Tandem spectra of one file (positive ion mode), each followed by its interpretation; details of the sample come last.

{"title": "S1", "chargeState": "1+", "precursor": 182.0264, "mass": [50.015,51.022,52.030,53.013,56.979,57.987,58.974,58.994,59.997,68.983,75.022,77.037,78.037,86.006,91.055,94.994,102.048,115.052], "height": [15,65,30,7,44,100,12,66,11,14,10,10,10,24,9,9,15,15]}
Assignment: Best ion formula, uncertain: C8H8NO2S+. RT = 1.3 min.
Peak formulas, by exact mass: 51.022: C4H3+; 56.979: C2HS+; 58.994: C2H3S+; 77.037: C6H5+; 86.006: C3H4NS+; 91.055: C7H7+; 94.994: C5H3S+

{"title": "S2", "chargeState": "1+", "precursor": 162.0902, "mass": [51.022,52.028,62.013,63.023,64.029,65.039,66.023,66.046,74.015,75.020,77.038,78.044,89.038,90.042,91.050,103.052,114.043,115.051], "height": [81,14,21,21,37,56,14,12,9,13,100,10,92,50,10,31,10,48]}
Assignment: The ion is C10H12NO+. RT = 1.5 min.
Peak formulas, by exact mass: 51.022: C4H3+; 63.023: C5H3+; 65.039: C5H5+; 77.038: C6H5+; 89.038: C7H5+

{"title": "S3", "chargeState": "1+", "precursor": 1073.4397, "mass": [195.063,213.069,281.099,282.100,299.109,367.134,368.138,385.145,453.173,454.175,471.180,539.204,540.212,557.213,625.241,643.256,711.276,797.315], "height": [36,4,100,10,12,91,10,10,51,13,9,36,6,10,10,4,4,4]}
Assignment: Likely formula C48H74O25 ([M+Na]+, ion C48H74NaO25+). RT = 2.3 min.
Peak formulas, by exact mass: 213.069: C17H9+; 711.276: C32H48NaO16+
Structure candidates for C48H74O25 [M+Na]+, most likely first: CC(O)CC(=O)OC(C)CC(=O)OC(C)CC(=O)OC(C)CC(=O)OC(C)CC(=O)OC(C)CC(=O)OC(C)CC(=O)OC(C)CC(=O)OC(C)CC(=O)OC(C)CC(=O)OC(C)CC(=O)OC(C)CC(=O)O (in silico), p=0.22; none of these, p=0.78

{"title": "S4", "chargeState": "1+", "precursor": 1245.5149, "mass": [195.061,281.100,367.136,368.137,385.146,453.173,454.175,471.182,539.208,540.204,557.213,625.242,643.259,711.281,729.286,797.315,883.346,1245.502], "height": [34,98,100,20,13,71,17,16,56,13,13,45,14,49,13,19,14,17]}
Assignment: Likely formula C56H86O29 ([M+Na]+, ion C56H86NaO29+). RT = 2.4 min.
Peak formulas, by exact mass: 195.061: C8H12NaO4+; 729.286: C32H50NaO17+; 1245.502: C56H86NaO29+ (precursor)
Structure candidates for C56H86O29 [M+Na]+, most likely first: CC(O)CC(=O)OC(C)CC(=O)OC(C)CC(=O)OC(C)CC(=O)OC(C)CC(=O)OC(C)CC(=O)OC(C)CC(=O)OC(C)CC(=O)OC(C)CC(=O)OC(C)CC(=O)OC(C)CC(=O)OC(C)CC(=O)OC(C)CC(=O)OC(C)CC(=O)O (in silico), p=0.22; none of these, p=0.78

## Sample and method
Organism: Antarctic bacteria
Acquired on: Agilent QTOF
Medium: ISP2
Title: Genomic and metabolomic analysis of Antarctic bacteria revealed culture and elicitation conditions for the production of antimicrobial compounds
